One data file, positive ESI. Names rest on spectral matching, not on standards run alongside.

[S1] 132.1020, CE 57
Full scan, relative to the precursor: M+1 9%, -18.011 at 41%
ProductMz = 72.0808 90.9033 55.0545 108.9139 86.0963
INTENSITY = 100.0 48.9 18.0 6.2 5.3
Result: C6H14NO2+; most likely C6H13NO2 as [M+H]+. No structure assigned. Class: Carboxylic acids and derivatives. Confidence 0.97. It comes off at 3.0 min.
Peak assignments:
- 55.0545 C4H7+
- 72.0808 C4H10N+
- 86.0963 C5H12N+
Candidates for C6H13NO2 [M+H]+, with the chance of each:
- 46% Valine methyl ester, COC(=O)C(N)C(C)C
- 4% beta-Homovaline, CC(C)C(N)CC(=O)O
- 50% something else

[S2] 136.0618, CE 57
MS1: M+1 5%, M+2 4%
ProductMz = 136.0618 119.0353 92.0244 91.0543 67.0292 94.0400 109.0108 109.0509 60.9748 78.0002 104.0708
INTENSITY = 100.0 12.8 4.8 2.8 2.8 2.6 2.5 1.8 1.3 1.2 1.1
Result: The ion is C5H6N5+. Class: Imidazopyrimidines. Confidence 1.00. It comes off at 3.0 min.
Peak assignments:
- 67.0292 C3H3N2+
- 92.0244 C4H2N3+
- 94.0400 C4H4N3+
- 109.0509 C4H5N4+
- 119.0353 C5H3N4+
- 136.0618 C5H6N5+ precursor

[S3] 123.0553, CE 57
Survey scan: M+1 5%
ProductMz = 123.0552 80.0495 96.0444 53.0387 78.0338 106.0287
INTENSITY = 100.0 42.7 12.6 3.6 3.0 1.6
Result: Nicotinamide, C6H6N2O, [M+H]+, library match (level 2). SMILES N=C(O)c1cccnc1. Compound class: Pyridines and derivatives. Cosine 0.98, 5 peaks. It comes off at 3.0 min.
Peak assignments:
- 53.0387 C4H5+
- 78.0338 C5H4N+
- 80.0495 C5H6N+
- 96.0444 C5H6NO+
- 106.0287 C6H4NO+
- 123.0552 C6H7N2O+ precursor

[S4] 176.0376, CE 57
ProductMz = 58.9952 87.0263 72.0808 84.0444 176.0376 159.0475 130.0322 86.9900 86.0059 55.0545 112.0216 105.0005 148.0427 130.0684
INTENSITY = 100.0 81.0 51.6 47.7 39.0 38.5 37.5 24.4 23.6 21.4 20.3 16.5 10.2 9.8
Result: The ion is C6H10NO3S+. Class: Carboxylic acids and derivatives. Confidence 0.93. It comes off at 3.0 min.
Peak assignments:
- 55.0545 C4H7+
- 58.9952 C2H3S+
- 72.0808 C4H10N+
- 84.0444 C4H6NO+
- 86.0059 C3H4NS+
- 86.9900 C3H3OS+
- 87.0263 C4H7S+
- 105.0005 C3H5O2S+
- 112.0216 C5H6NS+
- 130.0322 C5H8NOS+
- 148.0427 C5H10NO2S+
- 176.0376 C6H10NO3S+ precursor
Candidates, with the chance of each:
- 26% 6-methyl-5-oxothiomorpholine-3-carboxylic acid, CC1SCC(C(=O)O)NC1=O as [M+H]+
- 4% 2-amino-3-(2-hydroxypropanoylsulfanyl)propanoic acid, CC(O)C(=O)SCC(N)C(=O)O as [M+H-H2O]+
- 4% CC(O)C1=NC(C(=O)O)CS1 as [M+H]+
- 3% 5-methyl-6-oxothiomorpholine-3-carboxylic acid, CC1NC(C(=O)O)CSC1=O as [M+H]+
- 63% something else

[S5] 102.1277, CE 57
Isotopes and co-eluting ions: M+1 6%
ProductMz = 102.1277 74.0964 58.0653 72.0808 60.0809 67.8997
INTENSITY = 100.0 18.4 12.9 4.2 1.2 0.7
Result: The ion is C6H16N+. Class: Organonitrogen compounds. Confidence 1.00. It comes off at 3.0 min.
Peak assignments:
- 58.0653 C3H8N+
- 60.0809 C3H10N+
- 72.0808 C4H10N+
- 74.0964 C4H12N+
- 102.1277 C6H16N+ precursor

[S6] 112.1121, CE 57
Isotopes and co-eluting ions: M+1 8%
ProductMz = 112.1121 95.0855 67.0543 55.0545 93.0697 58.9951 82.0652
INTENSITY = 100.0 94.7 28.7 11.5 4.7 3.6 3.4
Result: The ion is C7H14N+. Confidence 1.00. It comes off at 3.0 min.
Peak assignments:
- 55.0545 C4H7+
- 67.0543 C5H7+
- 95.0855 C7H11+
- 112.1121 C7H14N+ precursor

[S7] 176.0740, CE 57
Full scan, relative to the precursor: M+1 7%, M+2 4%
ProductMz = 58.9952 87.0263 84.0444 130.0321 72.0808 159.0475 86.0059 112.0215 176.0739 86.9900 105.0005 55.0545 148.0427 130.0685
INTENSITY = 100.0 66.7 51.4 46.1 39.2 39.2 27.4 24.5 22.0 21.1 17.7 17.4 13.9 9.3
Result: C7H14NO2S+; most likely C7H13NO2S as [M+H]+. No structure assigned. Class: Carboxylic acids and derivatives. Confidence 0.82. It comes off at 3.0 min.
Peak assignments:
- 55.0545 C4H7+
- 58.9952 C2H3S+
- 72.0808 C4H10N+
- 84.0444 C4H6NO+
- 86.0059 C3H4NS+
- 86.9900 C3H3OS+
- 87.0263 C4H7S+
- 105.0005 C3H5O2S+
- 112.0215 C5H6NS+
- 130.0321 C5H8NOS+
- 130.0685 C6H12NS+
- 148.0427 C5H10NO2S+
- 159.0475 C7H11O2S+
- 176.0739 C7H14NO2S+ precursor
Candidates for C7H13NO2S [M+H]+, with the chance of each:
- 18% 2-propyl-1,3-thiazolidine-4-carboxylic acid, CCCC1NC(C(=O)O)CS1
- 7% 2-propan-2-yl-1,3-thiazolidine-4-carboxylic acid, CC(C)C1NC(C(=O)O)CS1
- 75% something else

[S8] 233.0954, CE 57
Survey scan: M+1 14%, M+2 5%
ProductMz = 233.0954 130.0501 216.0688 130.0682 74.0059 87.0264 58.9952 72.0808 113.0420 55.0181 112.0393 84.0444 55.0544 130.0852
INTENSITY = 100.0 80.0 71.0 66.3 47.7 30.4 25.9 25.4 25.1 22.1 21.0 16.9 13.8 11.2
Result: C9H17N2O3S+; most likely C9H16N2O3S as [M+H]+. No structure assigned. Class: Carboxylic acids and derivatives. Confidence 0.99. It comes off at 3.0 min.
Peak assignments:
- 55.0181 C3H3O+
- 55.0544 C4H7+
- 58.9952 C2H3S+
- 72.0808 C4H10N+
- 74.0059 C2H4NS+
- 84.0444 C4H6NO+
- 87.0264 C4H7S+
- 112.0393 C5H6NO2+
- 113.0420 C6H9S+
- 130.0501 C5H8NO3+
- 130.0682 C6H12NS+
- 216.0688 C9H14NO3S+
- 233.0954 C9H17N2O3S+ precursor

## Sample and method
Species: Homo sapiens; Rickettsia parkeri
MS platform: Thermo Q Exactive HF hybrid Orbitrap
Study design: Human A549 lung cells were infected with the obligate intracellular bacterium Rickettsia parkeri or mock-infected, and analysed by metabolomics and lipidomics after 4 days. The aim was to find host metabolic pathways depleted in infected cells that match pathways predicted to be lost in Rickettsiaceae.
Material: A549 cells
Treatment: Rickettsia parkeri infection
Strain: A549
Time: 4 days
Sample: genotype: Rickettsia parkeri & human
Study: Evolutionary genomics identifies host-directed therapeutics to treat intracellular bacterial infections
